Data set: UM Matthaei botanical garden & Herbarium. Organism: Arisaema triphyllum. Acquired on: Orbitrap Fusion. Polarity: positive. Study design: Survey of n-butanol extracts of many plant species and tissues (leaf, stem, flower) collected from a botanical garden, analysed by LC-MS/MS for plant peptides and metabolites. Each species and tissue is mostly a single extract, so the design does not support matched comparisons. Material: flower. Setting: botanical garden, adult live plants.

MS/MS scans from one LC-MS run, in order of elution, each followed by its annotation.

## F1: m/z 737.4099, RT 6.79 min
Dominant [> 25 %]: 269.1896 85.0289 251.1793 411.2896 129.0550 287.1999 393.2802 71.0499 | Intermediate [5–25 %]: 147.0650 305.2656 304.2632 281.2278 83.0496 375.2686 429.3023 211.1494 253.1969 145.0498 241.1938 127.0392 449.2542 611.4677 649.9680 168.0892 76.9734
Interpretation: The ion is C39H61O13+. (p = 0.99).
Assigned peaks: 71.0499 C4H7O+ | 83.0496 C5H7O+ | 85.0289 C4H5O2+ | 147.0650 C6H11O4+ | 375.2686 C27H35O+ | 411.2896 C27H39O3+ | 449.2542 C25H37O7+

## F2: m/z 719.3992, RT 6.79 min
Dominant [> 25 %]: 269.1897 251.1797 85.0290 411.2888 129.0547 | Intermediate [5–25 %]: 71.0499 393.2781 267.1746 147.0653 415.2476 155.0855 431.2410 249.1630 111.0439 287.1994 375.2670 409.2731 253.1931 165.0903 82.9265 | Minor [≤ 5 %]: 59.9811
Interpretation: The ion is C39H59O12+. Class: Steroids and steroid derivatives. (p = 1.00).
Assigned peaks: 71.0499 C4H7O+ | 85.0290 C4H5O2+ | 111.0439 C6H7O2+ | 147.0653 C6H11O4+ | 155.0855 C12H11+ | 165.0903 C10H13O2+ | 249.1630 C19H21+ | 267.1746 C19H23O+ | 393.2781 C27H37O2+ | 409.2731 C27H37O3+ | 411.2888 C27H39O3+ | 415.2476 C25H35O5+

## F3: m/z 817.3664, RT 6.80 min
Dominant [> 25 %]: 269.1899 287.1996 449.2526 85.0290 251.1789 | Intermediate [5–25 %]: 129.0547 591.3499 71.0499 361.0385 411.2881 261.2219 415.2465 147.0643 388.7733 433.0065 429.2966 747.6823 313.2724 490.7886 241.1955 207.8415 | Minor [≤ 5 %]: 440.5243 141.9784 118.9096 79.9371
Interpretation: Not annotated.

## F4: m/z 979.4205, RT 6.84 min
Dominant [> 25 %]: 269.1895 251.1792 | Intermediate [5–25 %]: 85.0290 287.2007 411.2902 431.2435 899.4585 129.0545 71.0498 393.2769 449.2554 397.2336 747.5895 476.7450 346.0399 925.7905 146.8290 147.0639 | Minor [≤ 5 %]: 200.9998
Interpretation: No annotation.

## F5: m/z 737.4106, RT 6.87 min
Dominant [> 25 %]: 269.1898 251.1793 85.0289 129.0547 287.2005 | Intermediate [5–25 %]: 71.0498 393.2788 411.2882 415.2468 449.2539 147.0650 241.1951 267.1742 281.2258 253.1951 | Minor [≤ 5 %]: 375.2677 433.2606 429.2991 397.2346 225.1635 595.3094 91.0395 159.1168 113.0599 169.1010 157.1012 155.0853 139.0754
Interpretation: The ion is C39H61O13+. (p = 0.99).
Assigned peaks: 71.0498 C4H7O+ | 85.0289 C4H5O2+ | 147.0650 C6H11O4+ | 241.1951 C18H25+ | 253.1951 C19H25+ | 267.1742 C19H23O+ | 281.2258 C21H29+ | 375.2677 C27H35O+ | 393.2788 C27H37O2+ | 411.2882 C27H39O3+ | 415.2468 C25H35O5+ | 449.2539 C25H37O7+

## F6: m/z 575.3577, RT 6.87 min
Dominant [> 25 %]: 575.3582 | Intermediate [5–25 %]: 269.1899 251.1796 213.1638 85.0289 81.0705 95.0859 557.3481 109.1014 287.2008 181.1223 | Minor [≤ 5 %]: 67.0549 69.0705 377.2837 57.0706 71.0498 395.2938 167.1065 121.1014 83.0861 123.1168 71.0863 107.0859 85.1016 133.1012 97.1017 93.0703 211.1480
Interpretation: The ion is C33H51O8+. (p = 0.98).
Structure candidates for C33H50O8 [M+H]+, most likely first: CC1CCC2(OC1)OC1C=C3C4CC=C5CC(OC6OC(CO)C(O)C(O)C6O)CCC5(C)C4CCC3(C)C1C2C (in silico) 0.12 | other 0.88
Assigned peaks: 57.0706 C4H9+ | 67.0549 C5H7+ | 69.0705 C5H9+ | 71.0498 C4H7O+ | 71.0863 C5H11+ | 81.0705 C6H9+ | 83.0861 C6H11+ | 85.0289 C4H5O2+ | 85.1016 C6H13+ | 93.0703 C7H9+ | 95.0859 C7H11+ | 97.1017 C7H13+ | 107.0859 C8H11+ | 109.1014 C8H13+ | 121.1014 C9H13+ | 123.1168 C9H15+ | 133.1012 C10H13+ | 167.1065 C10H15O2+ | 181.1223 C11H17O2+ | 211.1480 C16H19+ | 213.1638 C16H21+ | 377.2837 C27H37O+ | 395.2938 C27H39O2+ | 557.3481 C33H49O7+ (loss of H2O) | 575.3582 C33H51O8+ (precursor)

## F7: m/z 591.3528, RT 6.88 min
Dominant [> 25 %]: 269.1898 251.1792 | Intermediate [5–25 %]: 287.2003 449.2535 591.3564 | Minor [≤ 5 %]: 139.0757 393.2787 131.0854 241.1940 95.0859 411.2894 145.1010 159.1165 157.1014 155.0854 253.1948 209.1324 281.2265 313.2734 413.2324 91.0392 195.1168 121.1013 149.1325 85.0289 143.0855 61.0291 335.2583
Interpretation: Likely formula C33H50O9 ([M+H]+, ion C33H51O9+). Class: Steroids and steroid derivatives. (p = 0.90).
Structure candidates for C33H50O9 [M+H]+, most likely first: C=C(CCC1=C(C)C2C(CC3C4CC=C5CC(O)CC(O)C5(C)C4CCC32C)O1)COC1OC(CO)C(O)C(O)C1O 0.04 | C=C1CCC2(OC1)OC1CC3C4CC=C5CC(OC6OC(CO)C(O)C(O)C6O)CC(O)C5(C)C4CCC3(C)C1C2C (in silico) 0.04 | C=C1CCC2(OC1)OC1CC3C4CC=C5CC(OC6C(O)C(O)OC(CO)C6O)CC(O)C5(C)C4CCC3(C)C1C2C 0.03 | other 0.89
Assigned peaks: 139.0757 C8H11O2+ | 449.2535 C25H37O7+ | 591.3564 C33H51O9+ (precursor)

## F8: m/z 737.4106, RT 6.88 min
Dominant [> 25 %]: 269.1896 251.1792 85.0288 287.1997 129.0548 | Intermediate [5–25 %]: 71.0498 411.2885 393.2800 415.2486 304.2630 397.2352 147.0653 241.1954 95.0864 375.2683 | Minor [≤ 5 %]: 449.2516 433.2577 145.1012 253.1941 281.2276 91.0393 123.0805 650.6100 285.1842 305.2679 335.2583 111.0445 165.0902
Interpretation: The ion is C39H61O13+. Class: Steroids and steroid derivatives. (p = 0.99).
Assigned peaks: 71.0498 C4H7O+ | 85.0288 C4H5O2+ | 91.0393 C3H7O3+ | 95.0864 C7H11+ | 123.0805 C8H11O+ | 145.1012 C11H13+ | 147.0653 C6H11O4+ | 241.1954 C18H25+ | 285.1842 C19H25O2+ | 335.2583 C21H35O3+ | 375.2683 C27H35O+ | 393.2800 C27H37O2+ | 411.2885 C27H39O3+ | 415.2486 C25H35O5+ | 433.2577 C25H37O6+

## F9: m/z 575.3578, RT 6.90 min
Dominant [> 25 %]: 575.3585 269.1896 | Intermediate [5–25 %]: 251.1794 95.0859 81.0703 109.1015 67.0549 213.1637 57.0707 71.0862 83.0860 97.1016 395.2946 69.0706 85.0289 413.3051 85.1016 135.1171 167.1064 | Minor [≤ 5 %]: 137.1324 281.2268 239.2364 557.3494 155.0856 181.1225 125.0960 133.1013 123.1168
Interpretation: The ion is C33H51O8+. (p = 0.98).
Structure candidates for C33H50O8 [M+H]+, most likely first: CC1CCC2(OC1)OC1C=C3C4CC=C5CC(OC6OC(CO)C(O)C(O)C6O)CCC5(C)C4CCC3(C)C1C2C (in silico) 0.12 | other 0.88
Assigned peaks: 57.0707 C4H9+ | 67.0549 C5H7+ | 69.0706 C5H9+ | 71.0862 C5H11+ | 81.0703 C6H9+ | 83.0860 C6H11+ | 85.0289 C4H5O2+ | 85.1016 C6H13+ | 95.0859 C7H11+ | 97.1016 C7H13+ | 109.1015 C8H13+ | 123.1168 C9H15+ | 125.0960 C8H13O+ | 133.1013 C10H13+ | 135.1171 C10H15+ | 137.1324 C10H17+ | 155.0856 C12H11+ | 167.1064 C10H15O2+ | 181.1225 C11H17O2+ | 213.1637 C16H21+ | 239.2364 C16H31O+ | 281.2268 C21H29+ | 395.2946 C27H39O2+ | 413.3051 C27H41O3+ | 575.3585 C33H51O8+ (precursor)

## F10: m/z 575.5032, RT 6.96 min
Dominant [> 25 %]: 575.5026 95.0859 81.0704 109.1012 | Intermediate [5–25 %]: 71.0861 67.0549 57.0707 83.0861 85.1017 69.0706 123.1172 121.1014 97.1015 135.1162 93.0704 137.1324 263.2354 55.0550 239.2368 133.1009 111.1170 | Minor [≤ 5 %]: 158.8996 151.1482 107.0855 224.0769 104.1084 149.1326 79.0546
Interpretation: Likely formula C37H68O5 ([M+H-H2O]+, ion C37H67O4+). (p = 0.94).
Assigned peaks: 55.0550 C4H7+ | 57.0707 C4H9+ | 67.0549 C5H7+ | 69.0706 C5H9+ | 71.0861 C5H11+ | 79.0546 C6H7+ | 81.0704 C6H9+ | 83.0861 C6H11+ | 85.1017 C6H13+ | 93.0704 C7H9+ | 95.0859 C7H11+ | 97.1015 C7H13+ | 107.0855 C8H11+ | 109.1012 C8H13+ | 111.1170 C8H15+ | 121.1014 C9H13+ | 123.1172 C9H15+ | 133.1009 C10H13+ | 135.1162 C10H15+ | 137.1324 C10H17+ | 149.1326 C11H17+ | 151.1482 C11H19+ | 239.2368 C16H31O+ | 575.5026 C37H67O4+ (precursor)

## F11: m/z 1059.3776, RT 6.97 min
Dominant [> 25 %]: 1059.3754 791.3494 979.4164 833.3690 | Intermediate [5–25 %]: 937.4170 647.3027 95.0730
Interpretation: No annotation.

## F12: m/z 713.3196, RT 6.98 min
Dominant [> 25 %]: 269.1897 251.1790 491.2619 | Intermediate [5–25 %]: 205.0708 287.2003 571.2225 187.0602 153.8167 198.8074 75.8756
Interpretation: Not annotated.

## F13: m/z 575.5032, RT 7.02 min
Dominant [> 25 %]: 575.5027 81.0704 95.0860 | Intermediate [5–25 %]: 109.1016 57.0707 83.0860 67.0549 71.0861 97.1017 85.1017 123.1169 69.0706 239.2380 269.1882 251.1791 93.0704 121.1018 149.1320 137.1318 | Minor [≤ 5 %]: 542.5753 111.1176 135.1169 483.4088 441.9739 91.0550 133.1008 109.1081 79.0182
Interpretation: Likely formula C37H68O5 ([M+H-H2O]+, ion C37H67O4+). (p = 0.92).
Assigned peaks: 57.0707 C4H9+ | 67.0549 C5H7+ | 69.0706 C5H9+ | 71.0861 C5H11+ | 79.0182 C5H3O+ | 81.0704 C6H9+ | 83.0860 C6H11+ | 85.1017 C6H13+ | 91.0550 C7H7+ | 93.0704 C7H9+ | 95.0860 C7H11+ | 97.1017 C7H13+ | 109.1016 C8H13+ | 111.1176 C8H15+ | 121.1018 C9H13+ | 123.1169 C9H15+ | 133.1008 C10H13+ | 135.1169 C10H15+ | 137.1318 C10H17+ | 149.1320 C11H17+ | 575.5027 C37H67O4+ (precursor)

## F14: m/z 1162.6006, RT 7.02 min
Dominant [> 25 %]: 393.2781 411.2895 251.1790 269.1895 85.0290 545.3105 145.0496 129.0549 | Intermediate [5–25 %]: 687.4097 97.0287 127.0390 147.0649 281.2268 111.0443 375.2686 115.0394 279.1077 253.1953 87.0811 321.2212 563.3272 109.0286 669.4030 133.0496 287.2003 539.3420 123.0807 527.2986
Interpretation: The ion is C56H92NO24+. (p = 0.99).
Assigned peaks: 85.0290 C4H5O2+ | 87.0811 C5H11O+ | 97.0287 C5H5O2+ | 109.0286 C6H5O2+ | 111.0443 C6H7O2+ | 115.0394 C5H7O3+ | 123.0807 C8H11O+ | 133.0496 C5H9O4+ | 147.0649 C6H11O4+ | 253.1953 C19H25+ | 279.1077 C11H19O8+ | 281.2268 C21H29+ | 321.2212 C23H29O+ | 375.2686 C27H35O+ | 393.2781 C27H37O2+ | 411.2895 C27H39O3+ | 687.4097 C39H59O10+

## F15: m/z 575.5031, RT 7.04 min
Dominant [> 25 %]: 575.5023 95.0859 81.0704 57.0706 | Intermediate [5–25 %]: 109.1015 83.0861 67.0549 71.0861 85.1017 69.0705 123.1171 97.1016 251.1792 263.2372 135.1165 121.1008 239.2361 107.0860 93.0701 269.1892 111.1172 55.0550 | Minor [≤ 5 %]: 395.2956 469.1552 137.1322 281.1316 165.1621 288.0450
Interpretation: Likely formula C37H68O5 ([M+H-H2O]+, ion C37H67O4+). (p = 0.92).
Assigned peaks: 55.0550 C4H7+ | 57.0706 C4H9+ | 67.0549 C5H7+ | 69.0705 C5H9+ | 71.0861 C5H11+ | 81.0704 C6H9+ | 83.0861 C6H11+ | 85.1017 C6H13+ | 93.0701 C7H9+ | 95.0859 C7H11+ | 97.1016 C7H13+ | 107.0860 C8H11+ | 109.1015 C8H13+ | 111.1172 C8H15+ | 121.1008 C9H13+ | 123.1171 C9H15+ | 135.1165 C10H15+ | 137.1322 C10H17+ | 239.2361 C16H31O+ | 263.2372 C18H31O+ | 575.5023 C37H67O4+ (precursor)

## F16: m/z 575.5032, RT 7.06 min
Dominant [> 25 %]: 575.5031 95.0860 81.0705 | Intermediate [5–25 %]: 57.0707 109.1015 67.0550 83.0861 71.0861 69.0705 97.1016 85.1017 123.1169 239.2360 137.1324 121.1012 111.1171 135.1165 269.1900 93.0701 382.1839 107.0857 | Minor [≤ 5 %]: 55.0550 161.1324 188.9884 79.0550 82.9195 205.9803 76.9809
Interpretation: Likely formula C37H68O5 ([M+H-H2O]+, ion C37H67O4+). Class: Glycerolipids. (p = 0.93).
Assigned peaks: 55.0550 C4H7+ | 57.0707 C4H9+ | 67.0550 C5H7+ | 69.0705 C5H9+ | 71.0861 C5H11+ | 79.0550 C6H7+ | 81.0705 C6H9+ | 83.0861 C6H11+ | 85.1017 C6H13+ | 93.0701 C7H9+ | 95.0860 C7H11+ | 97.1016 C7H13+ | 107.0857 C8H11+ | 109.1015 C8H13+ | 111.1171 C8H15+ | 121.1012 C9H13+ | 123.1169 C9H15+ | 135.1165 C10H15+ | 137.1324 C10H17+ | 161.1324 C12H17+ | 239.2360 C16H31O+ | 575.5031 C37H67O4+ (precursor)

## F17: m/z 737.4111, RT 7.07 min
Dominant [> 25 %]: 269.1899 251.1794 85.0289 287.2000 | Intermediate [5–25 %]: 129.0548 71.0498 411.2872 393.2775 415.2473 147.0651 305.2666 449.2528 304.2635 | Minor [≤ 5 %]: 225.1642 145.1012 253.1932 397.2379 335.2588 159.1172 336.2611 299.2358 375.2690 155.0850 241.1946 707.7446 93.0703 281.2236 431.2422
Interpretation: The ion is C39H61O13+. (p = 0.99).
Assigned peaks: 71.0498 C4H7O+ | 85.0289 C4H5O2+ | 147.0651 C6H11O4+ | 225.1642 C17H21+ | 415.2473 C25H35O5+ | 449.2528 C25H37O7+

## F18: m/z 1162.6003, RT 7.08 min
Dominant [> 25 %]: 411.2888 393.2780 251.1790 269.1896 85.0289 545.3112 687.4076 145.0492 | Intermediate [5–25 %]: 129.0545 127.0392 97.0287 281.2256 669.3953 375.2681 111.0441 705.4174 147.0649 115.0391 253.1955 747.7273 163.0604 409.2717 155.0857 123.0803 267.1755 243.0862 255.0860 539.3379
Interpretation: The ion is C56H92NO24+. (p = 0.99).
Assigned peaks: 85.0289 C4H5O2+ | 97.0287 C5H5O2+ | 111.0441 C6H7O2+ | 115.0391 C5H7O3+ | 123.0803 C8H11O+ | 147.0649 C6H11O4+ | 155.0857 C12H11+ | 163.0604 C6H11O5+ | 243.0862 C11H15O6+ | 253.1955 C19H25+ | 255.0860 C12H15O6+ | 281.2256 C21H29+ | 375.2681 C27H35O+ | 393.2780 C27H37O2+ | 411.2888 C27H39O3+

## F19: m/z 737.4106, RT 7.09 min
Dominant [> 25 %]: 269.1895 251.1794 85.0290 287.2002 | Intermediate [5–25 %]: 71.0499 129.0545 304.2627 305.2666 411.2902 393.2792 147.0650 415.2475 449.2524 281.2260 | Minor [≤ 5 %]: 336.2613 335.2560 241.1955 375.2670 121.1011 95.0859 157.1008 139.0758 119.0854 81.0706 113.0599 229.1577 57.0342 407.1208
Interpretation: The ion is C39H61O13+. Class: Steroids and steroid derivatives. (p = 0.99).
Assigned peaks: 71.0499 C4H7O+ | 85.0290 C4H5O2+ | 147.0650 C6H11O4+ | 241.1955 C18H25+ | 281.2260 C21H29+ | 393.2792 C27H37O2+ | 411.2902 C27H39O3+ | 415.2475 C25H35O5+ | 449.2524 C25H37O7+

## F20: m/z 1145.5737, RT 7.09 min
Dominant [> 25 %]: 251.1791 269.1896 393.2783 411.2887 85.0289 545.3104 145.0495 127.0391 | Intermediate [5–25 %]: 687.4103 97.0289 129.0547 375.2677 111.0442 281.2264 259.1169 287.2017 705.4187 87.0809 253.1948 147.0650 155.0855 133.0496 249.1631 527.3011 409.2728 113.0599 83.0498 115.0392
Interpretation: The ion is C56H89O24+. (p = 0.97).
Assigned peaks: 83.0498 C5H7O+ | 85.0289 C4H5O2+ | 87.0809 C5H11O+ | 97.0289 C5H5O2+ | 111.0442 C6H7O2+ | 113.0599 C6H9O2+ | 115.0392 C5H7O3+ | 133.0496 C5H9O4+ | 147.0650 C6H11O4+ | 155.0855 C12H11+ | 249.1631 C19H21+ | 253.1948 C19H25+ | 259.1169 C12H19O6+ | 281.2264 C21H29+ | 375.2677 C27H35O+ | 393.2783 C27H37O2+ | 409.2728 C27H37O3+ | 411.2887 C27H39O3+ | 687.4103 C39H59O10+ | 705.4187 C39H61O11+

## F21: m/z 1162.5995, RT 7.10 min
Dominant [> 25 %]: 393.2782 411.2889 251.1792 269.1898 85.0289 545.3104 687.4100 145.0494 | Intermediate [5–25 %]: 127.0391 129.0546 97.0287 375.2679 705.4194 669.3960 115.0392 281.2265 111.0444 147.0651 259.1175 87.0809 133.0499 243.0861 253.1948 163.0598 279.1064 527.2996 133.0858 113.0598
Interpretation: The ion is C56H92NO24+. (p = 0.99).
Assigned peaks: 85.0289 C4H5O2+ | 87.0809 C5H11O+ | 97.0287 C5H5O2+ | 111.0444 C6H7O2+ | 113.0598 C6H9O2+ | 115.0392 C5H7O3+ | 133.0499 C5H9O4+ | 133.0858 C6H13O3+ | 147.0651 C6H11O4+ | 163.0598 C6H11O5+ | 243.0861 C11H15O6+ | 253.1948 C19H25+ | 259.1175 C12H19O6+ | 281.2265 C21H29+ | 375.2679 C27H35O+ | 393.2782 C27H37O2+ | 411.2889 C27H39O3+ | 687.4100 C39H59O10+ | 705.4194 C39H61O11+

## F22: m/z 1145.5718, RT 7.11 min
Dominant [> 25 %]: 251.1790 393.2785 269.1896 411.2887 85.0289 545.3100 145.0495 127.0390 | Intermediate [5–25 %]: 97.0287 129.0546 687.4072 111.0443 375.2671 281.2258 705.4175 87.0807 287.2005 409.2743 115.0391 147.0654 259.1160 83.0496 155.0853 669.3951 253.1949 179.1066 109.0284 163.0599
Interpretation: The ion is C56H89O24+. (p = 0.97).
Assigned peaks: 83.0496 C5H7O+ | 85.0289 C4H5O2+ | 87.0807 C5H11O+ | 97.0287 C5H5O2+ | 109.0284 C6H5O2+ | 111.0443 C6H7O2+ | 115.0391 C5H7O3+ | 147.0654 C6H11O4+ | 155.0853 C12H11+ | 163.0599 C6H11O5+ | 179.1066 C11H15O2+ | 253.1949 C19H25+ | 281.2258 C21H29+ | 393.2785 C27H37O2+ | 409.2743 C27H37O3+ | 411.2887 C27H39O3+
